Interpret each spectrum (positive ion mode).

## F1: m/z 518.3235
184.0731:100[C5H15NO4P+] 86.0969:31[C5H12N+] 124.9998:21[C2H6O4P+] 60.0815:6[C3H10N+] 518.3231:3[C26H49NO7P+ (precursor)] 71.0736:3 104.1072:3 98.9845:3
Result: [M+H]+ of LPC 18:3, C26H48NO7P (rule-based lipid annotation). Energy setting: 27.5.

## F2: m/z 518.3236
104.1072:100[C5H14NO+] 184.0731:93[C5H15NO4P+] 86.0969:52[C5H12N+] 518.3234:33[C26H49NO7P+ (precursor)] 124.9998:27[C2H6O4P+] 60.0815:17[C3H10N+] 500.3129:8[C26H47NO6P+ (loss of H2O)] 71.0736:7 98.9844:4 81.0704:3
Result: lysophosphatidylcholine; LPC 18:3; C26H48NO7P; [M+H]+. Energy setting: 27.5.

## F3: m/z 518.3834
518.3834:100[C31H52NO5+ (precursor)] 388.3567:66[C26H46NO+] 85.0289:27[C4H5O2+] 248.2005:11[C16H26NO+] 122.0600:4[C7H8NO+] 370.3465:4[C26H44N+] 218.1900:3[C15H24N+] 234.1848:3[C15H24NO+] 135.0676:3 106.0652:2
Result: Level 4: C31H52NO5+. Energy setting: 27.5.

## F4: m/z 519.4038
265.2159:100[C17H29O2+] 237.1846:91[C15H25O2+] 293.2108:55[C18H29O3+] 321.2416:50[C20H33O3+] 57.0707:30[C4H9+] 365.2686:28[C22H37O4+] 337.2371:28[C20H33O4+] 95.0860:23[C7H11+] 71.0862:21[C5H11+] 81.0704:20[C6H9+]
Result: The ion is best explained as C32H55O5+. Energy setting: 27.5.

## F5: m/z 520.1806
120.0808:100 166.0861:51[C9H12NO2+] 163.0388:21[C9H7O3+] 103.0545:7[C8H7+] 131.0490:2
Result: The ion is best explained as C25H30NO11+. Energy setting: 27.5.

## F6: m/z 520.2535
520.2545:100[C27H38NO9+ (precursor)] 366.2057:88[C23H28NO3+] 412.2106:67[C24H30NO5+] 502.2421:59[C27H36NO8+ (loss of H2O)] 440.2424:55[C26H34NO5+ (loss of CH4O4)] 240.1013:33[C15H14NO2+] 286.1068:30[C16H16NO4+] 91.0546:28[C7H7+] 120.0809:24[C8H10N+] 71.0861:22[C5H11+]
Result: The ion is C27H38NO9+. (p = 0.98). Energy setting: 27.5.

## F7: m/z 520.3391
184.0730:100[C5H15NO4P+] 104.1072:90[C5H14NO+] 86.0969:49[C5H12N+] 520.3392:36[C26H51NO7P+ (precursor)] 124.9998:29[C2H6O4P+] 60.0815:16[C3H10N+] 502.3279:8[C26H49NO6P+ (loss of H2O)] 71.0736:6 98.9844:4 81.0704:3
Result: Level 3: LPC 18:2 | C26H50NO7P | [M+H]+. Double-bond position and branching are not determined. Energy setting: 27.5.

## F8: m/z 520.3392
184.0731:100[C5H15NO4P+] 86.0969:29[C5H12N+] 124.9998:20[C2H6O4P+] 60.0815:6[C3H10N+] 520.3389:3[C26H51NO7P+ (precursor)] 104.1072:3 71.0735:3 98.9845:3
Result: Fragments are those of a lysophosphatidylcholine. Mass fits LPC 18:2, C26H50NO7P, as [M+H]+. Energy setting: 27.5.

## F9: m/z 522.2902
173.1323:100[C13H17+] 191.1427:84[C13H19O+] 131.0854:26[C10H11+] 158.1089:17[C12H14+•] 119.0855:17[C9H11+] 145.1010:15[C11H13+] 143.0854:13[C11H11+] 105.0700:12[C8H9+] 107.0858:12[C8H11+] 91.0546:10[C7H7+]
Result: Likely formula C24H40O11 ([M+NH4]+, ion C24H44NO11+). (p = 0.83). Energy setting: 27.5.

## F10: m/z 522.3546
104.1072:100[C5H14NO+] 184.0732:96[C5H15NO4P+] 86.0969:50[C5H12N+] 522.3547:42[C26H53NO7P+ (precursor)] 124.9998:28[C2H6O4P+] 60.0815:17[C3H10N+] 504.3440:9[C26H51NO6P+ (loss of H2O)] 71.0736:6 98.9847:4
Result: Fragments are those of a lysophosphatidylcholine. Mass fits LPC 18:1, C26H52NO7P, as [M+H]+. Energy setting: 27.5.

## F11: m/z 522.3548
184.0731:100[C5H15NO4P+] 86.0969:25[C5H12N+] 124.9998:17[C2H6O4P+] 60.0816:5[C3H10N+] 522.3543:4[C26H53NO7P+ (precursor)] 104.1072:3 71.0736:2 98.9845:2
Result: Fragments are those of a lysophosphatidylcholine. Mass fits LPC 18:1, C26H52NO7P, as [M+H]+. Energy setting: 27.5.

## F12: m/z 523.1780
523.1781:100[C23H32NaO12+ (precursor)] 216.0753:7[C11H13NaO3+•] 329.0836:4[C12H18NaO9+] 461.1776:4[C22H30NaO9+ (loss of CH2O3)] 463.1566:3[C21H28NaO10+ (loss of C2H4O2)] 185.0422:2[C6H10NaO5+] 379.1359:2[C17H24NaO8+] 217.0826:2 169.0471:1[C6H10NaO4+] 267.0847:1[C11H16NaO6+]
Result: Likely formula C23H32O12 ([M+Na]+, ion C23H32NaO12+). Likely class: Saccharolipids. (p = 0.97). Energy setting: 27.5.
Possible structures for C23H32O12 [M+Na]+ (probability): 0.17 CC=Cc1cc(OC)c(OC2OC(COC(=O)CC(C)(O)CC(=O)O)C(O)C(O)C2O)c(OC)c1 (in silico); 0.83 none of these

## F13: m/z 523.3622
245.1380:100[C12H21O5+] 97.1015:73[C7H13+] 227.1273:73[C12H19O4+] 67.0549:70[C5H7+] 81.0704:67[C6H9+] 335.2575:65[C21H35O3+] 125.0961:62[C8H13O+] 55.0550:62[C4H7+] 189.1119:61[C9H17O4+] 261.2209:52[C18H29O+]
Result: The ion is C30H51O7+. (p = 0.92). Energy setting: 27.5.

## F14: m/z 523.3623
245.1381:100[C12H21O5+] 227.1273:75[C12H19O4+] 81.0704:66[C6H9+] 97.1015:65[C7H13+] 67.0549:64[C5H7+] 125.0961:63[C8H13O+] 335.2574:61[C21H35O3+] 189.1117:55[C9H17O4+] 55.0550:54[C4H7+] 261.2211:48[C18H29O+]
Result: The ion is C30H51O7+. (p = 0.92). Energy setting: 27.5.

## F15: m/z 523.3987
267.1588:100[C15H23O4+] 313.2732:99[C19H37O3+] 81.0340:95[C5H5O+] 505.3880:65[C31H53O5+ (loss of H2O)] 57.0707:41[C4H9+] 193.1221:41[C12H17O2+] 71.0862:28[C5H11+] 81.0704:27[C6H9+] 83.0861:25[C6H11+] 95.0859:24[C7H11+]
Result: Likely formula C31H54O6 ([M+H]+, ion C31H55O6+). (p = 0.82). Energy setting: 27.5.

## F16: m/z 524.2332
213.1118:100[C11H17O4+] 163.0751:80[C10H11O2+] 135.0803:66[C9H11O+] 107.0857:48[C8H11+] 181.0856:29[C10H13O3+] 69.0341:19[C4H5O+] 133.0495:15[C5H9O4+] 97.0288:14[C5H5O2+] 115.0391:14[C5H7O3+] 85.0289:14[C4H5O2+]
Result: Likely formula C22H34O13 ([M+NH4]+, ion C22H38NO13+). (p = 0.99). Energy setting: 27.5.
Possible structures for C22H34O13 [M+NH4]+ (probability): 0.13 COC(=O)C1=COC(OC2OC(COC3OCC(O)(CO)C3O)C(O)C(O)C2O)C2C(C)CCC12 (in silico); 0.05 COC(=O)C1=COC(OC2OC(CO)C(O)C(O)C2OC2OCC(O)(CO)C2O)C2C(C)CCC12 (in silico); 0.82 none of these

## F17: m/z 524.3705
184.0730:100[C5H15NO4P+] 104.1072:100[C5H14NO+] 86.0969:51[C5H12N+] 524.3702:46[C26H55NO7P+ (precursor)] 124.9998:29[C2H6O4P+] 60.0815:16[C3H10N+] 506.3600:9[C26H53NO6P+ (loss of H2O)] 71.0736:6 57.0706:3 98.9844:3
Result: Lipid: LPC 18:0 (C26H54NO7P, [M+H]+). Energy setting: 27.5.

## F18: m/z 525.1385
525.1384:100[C27H25O11+ (precursor)] 287.0545:89[C15H11O6+] 315.0493:81[C16H11O7+] 507.1277:36[C27H23O10+ (loss of H2O)] 149.0595:26[C9H9O2+] 139.0023:24 316.0566:20 68.9978:18[C3HO2+] 317.0648:13[C16H13O7+] 151.0387:9[C8H7O3+]
Result: The ion is C27H25O11+. (p = 0.99). Energy setting: 27.5.

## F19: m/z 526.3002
283.1535:100[C15H23O5+] 364.2472:65[C21H34NO4+] 491.2636:31[C27H39O8+ (loss of H2O + NH3)] 192.1014:29[C11H14NO2+] 327.0493:25 163.1114:20[C11H15O+] 508.2045:19 81.0704:18[C6H9+] 79.0547:18[C6H7+] 93.0702:16[C7H9+]
Result: The ion is C27H44NO9+. (p = 0.93). Energy setting: 27.5.

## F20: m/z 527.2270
327.0493:100[C17H11O7+] 509.2162:55[C29H33O8+ (loss of H2O)] 153.0180:19[C7H5O4+] 281.0440:16[C16H9O5+] 57.0706:11[C4H9+] 298.0463:10 311.0543:9[C17H11O6+] 253.0491:8[C15H9O4+] 299.0546:8[C16H11O6+] 95.0858:7[C7H11+]
Result: The ion is C29H35O9+. (p = 0.99). Energy setting: 27.5.

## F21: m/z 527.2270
327.0492:100[C17H11O7+] 509.2168:49[C29H33O8+ (loss of H2O)] 137.0232:41[C7H5O3+] 311.0543:40[C17H11O6+] 281.0438:39[C16H9O5+] 153.0180:34[C7H5O4+] 513.1750:20 481.2215:14[C28H33O7+ (loss of CH2O2)] 253.0493:14[C15H9O4+] 309.0387:13[C17H9O6+]
Result: The ion is C29H35O9+. (p = 0.99). Energy setting: 27.5.

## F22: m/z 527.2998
177.0544:100[C10H9O3+] 145.0282:34[C9H5O2+] 79.0548:18[C6H7+] 67.0549:17[C5H7+] 93.0703:15[C7H9+] 91.0547:14[C7H7+] 81.0704:13[C6H9+] 117.0336:12[C8H5O+] 105.0701:9[C8H9+] 95.0859:8[C7H11+]
Result: The ion is C31H43O7+. (p = 0.98). Energy setting: 27.5.

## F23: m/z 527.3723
527.3723:100[C33H51O5+ (precursor)] 67.0549:27[C5H7+] 81.0340:26[C5H5O+] 81.0704:23[C6H9+] 93.0702:20[C7H9+] 79.0548:20[C6H7+] 91.0546:17[C7H7+] 95.0859:15[C7H11+] 105.0701:14[C8H9+] 55.0550:13[C4H7+]
Result: The ion is C33H51O5+. (p = 0.97). Energy setting: 27.5.

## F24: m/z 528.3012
129.1274:100[C8H17O+] 111.1170:84[C8H15+] 69.0706:54[C5H9+] 217.1796:42[C12H25O3+] 89.0602:31[C4H9O2+] 199.1691:25[C12H23O2+] 69.0342:18[C4H5O+] 97.0288:15[C5H5O2+] 87.0445:15[C4H7O2+] 115.0391:15[C5H7O3+]
Result: Likely formula C23H42O12 ([M+NH4]+, ion C23H46NO12+). (p = 0.94). Energy setting: 27.5.

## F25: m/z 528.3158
283.1537:100[C15H23O5+] 493.2787:88[C27H41O8+ (loss of H2O + NH3)] 211.1327:83[C12H19O3+] 285.1690:62[C15H25O5+] 81.0340:59[C5H5O+] 193.1223:42[C12H17O2+] 328.0529:41 510.2194:37 81.0704:35[C6H9+] 91.0545:32[C7H7+]
Result: Likely formula C27H42O9 ([M+NH4]+, ion C27H46NO9+). (p = 0.92). Energy setting: 27.5.

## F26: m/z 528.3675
528.3677:100[C32H50NO5+ (precursor)] 510.3573:80[C32H48NO4+ (loss of H2O)] 356.2215:38[C22H30NO3+] 210.1850:31[C13H24NO+] 374.2317:28[C22H32NO4+] 224.2006:24[C14H26NO+] 204.0653:20[C11H10NO3+] 330.2058:18[C20H28NO3+] 220.0965:16[C12H14NO3+] 71.0862:13[C5H11+]
Result: The ion is C32H50NO5+. (p = 0.99). Energy setting: 27.5.

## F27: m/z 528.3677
528.3687:100[C32H50NO5+ (precursor)] 510.3573:56[C32H48NO4+ (loss of H2O)] 224.2007:42[C14H26NO+] 374.2314:24 356.2218:22[C22H30NO3+] 210.1851:20[C13H24NO+] 71.0862:18[C5H11+] 81.0705:17[C6H9+] 95.0859:17[C7H11+] 57.0706:16[C4H9+]
Result: The ion is C32H50NO5+. (p = 0.99). Energy setting: 27.5.

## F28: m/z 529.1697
194.0935:100[C11H14O3+•] 355.1169:59[C20H19O6+] 193.0857:45[C11H13O3+] 105.0701:27[C8H9+] 133.0646:22[C9H9O+] 337.1065:20[C20H17O5+] 201.0543:19[C12H9O3+] 167.0700:11[C9H11O3+] 187.0388:10[C11H7O3+] 179.0700:10[C10H11O3+]
Result: Best ion formula, uncertain: C27H29O11+. (p = 0.77). Energy setting: 27.5.

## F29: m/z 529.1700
194.0936:100[C11H14O3+•] 355.1172:62[C20H19O6+] 193.0858:46[C11H13O3+] 105.0702:26[C8H9+] 133.0647:21[C9H9O+] 337.1066:18[C20H17O5+] 201.0544:18[C12H9O3+] 187.0387:10[C11H7O3+] 167.0703:10[C9H11O3+] 179.0701:9[C10H11O3+]
Result: Best ion formula, uncertain: C27H29O11+. (p = 0.77). Energy setting: 27.5.

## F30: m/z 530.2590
530.2584:100[C25H40NO11+ (precursor)] 512.2477:71[C25H38NO10+ (loss of H2O)] 330.2061:45[C20H28NO3+] 450.2480:41[C24H36NO7+ (loss of CH4O4)] 57.0707:40[C4H9+] 422.2160:35 84.0449:30[C4H6NO+] 95.0860:28[C7H11+] 71.0862:21[C5H11+] 404.2055:20[C19H32O9+•]
Result: Best ion formula, uncertain: C25H40NO11+. (p = 0.83). Energy setting: 27.5.

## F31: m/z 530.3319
211.1326:100[C12H19O3+] 285.1691:97[C15H25O5+] 81.0340:72[C5H5O+] 193.1221:66[C12H17O2+] 91.0546:42[C7H7+] 495.2948:37[C27H43O8+ (loss of H2O + NH3)] 81.0704:30[C6H9+] 85.0289:30[C4H5O2+] 79.0548:30[C6H7+] 105.0701:29[C8H9+]
Result: Likely formula C27H44O9 ([M+NH4]+, ion C27H48NO9+). (p = 0.97). Energy setting: 27.5.

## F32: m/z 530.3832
381.2781:100[C26H37O2+] 313.2519:49[C22H33O+] 69.0342:32[C4H5O+] 95.0495:28[C6H7O+] 95.0859:24[C7H11+] 81.0704:21[C6H9+] 67.0549:20[C5H7+] 121.1014:19[C9H13+] 453.3361:18[C30H45O3+ (loss of C2H7NO2)] 107.0858:18[C8H11+]
Result: The ion is C32H52NO5+. (p = 0.99). Energy setting: 27.5.

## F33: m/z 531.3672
531.3661:100[C32H51O6+ (precursor)] 253.1430:84[C14H21O4+] 133.1010:78[C10H13+] 67.0549:77[C5H7+] 81.0704:70[C6H9+] 109.1014:68[C8H13+] 93.0703:52[C7H9+] 91.0546:51[C7H7+] 105.0701:49[C8H9+] 107.0857:48[C8H11+]
Result: The ion is C32H51O6+. (p = 0.96). Energy setting: 27.5.

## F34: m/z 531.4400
71.0862:100[C5H11+] 81.0704:86[C6H9+] 495.4182:85[C34H55O2+ (loss of 2 H2O)] 359.2938:80[C24H39O2+] 95.0859:77[C7H11+] 513.4308:67[C34H57O3+ (loss of H2O)] 57.0706:67[C4H9+] 85.1016:54[C6H13+] 119.0854:52[C9H11+] 107.0857:36[C8H11+]
Result: The ion is C34H59O4+. (p = 0.97). Energy setting: 27.5.

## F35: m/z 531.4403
71.0862:100[C5H11+] 495.4190:89[C34H55O2+ (loss of 2 H2O)] 81.0705:79[C6H9+] 95.0860:78[C7H11+] 359.2938:78[C24H39O2+] 57.0707:73[C4H9+] 119.0857:56[C9H11+] 513.4310:52[C34H57O3+ (loss of H2O)] 315.2675:50[C22H35O+] 85.1016:50[C6H13+]
Result: The ion is C34H59O4+. (p = 0.97). Energy setting: 27.5.

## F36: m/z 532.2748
191.1429:100[C13H19O+] 107.0858:78[C8H11+] 121.1013:8[C9H13+] 79.0548:7[C6H7+] 149.1324:7[C11H17+] 173.1324:7[C13H17+] 83.0496:5[C5H7O+] 69.0342:5[C4H5O+] 91.0546:5[C7H7+] 105.0702:4
Result: Likely formula C25H38O11 ([M+NH4]+, ion C25H42NO11+). (p = 0.94). Energy setting: 27.5.
Possible structures for C25H38O11 [M+NH4]+ (probability): 0.13 CC1=CC(=O)CC(C)(C)C1C=CC(C)OC1OC(CO)C(O)C(OC(=O)CC(C)(O)CC(=O)O)C1O (in silico); 0.07 CC1=CC(=O)CC(C)(C)C1C=CC(C)OC1OC(COC(=O)CC(C)(O)CC(=O)O)C(O)C(O)C1O (in silico); 0.80 none of these

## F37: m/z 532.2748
191.1429:100[C13H19O+] 107.0858:78[C8H11+] 121.1013:8[C9H13+] 79.0548:7[C6H7+] 149.1324:7[C11H17+] 173.1324:7[C13H17+] 83.0496:5[C5H7O+] 69.0342:5[C4H5O+] 91.0546:5[C7H7+] 105.0702:4
Result: Likely formula C25H38O11 ([M+NH4]+, ion C25H42NO11+). (p = 0.94). Energy setting: 27.5.
Possible structures for C25H38O11 [M+NH4]+ (probability): 0.13 CC1=CC(=O)CC(C)(C)C1C=CC(C)OC1OC(CO)C(O)C(OC(=O)CC(C)(O)CC(=O)O)C1O (in silico); 0.07 CC1=CC(=O)CC(C)(C)C1C=CC(C)OC1OC(COC(=O)CC(C)(O)CC(=O)O)C(O)C(O)C1O (in silico); 0.80 none of these

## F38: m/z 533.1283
323.0545:100[C18H11O6+] 295.0597:57[C17H11O5+] 249.0543:32[C16H9O3+] 497.1069:29[C25H21O11+ (loss of 2 H2O)] 221.0593:24[C15H9O2+] 341.0653:24[C18H13O7+] 277.0494:16[C17H9O4+] 163.0388:16[C9H7O3+] 267.0655:10[C16H11O4+] 165.0702:6[C13H9+]
Result: Likely formula C25H24O13 ([M+H]+, ion C25H25O13+). (p = 0.99). Energy setting: 27.5.

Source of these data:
Species named by the depositors: Houttuynia cordata
Acquired on: Q Exactive
Study: Reference metabolome of Houttuynia cordata, several tissues, redundant spectra removed
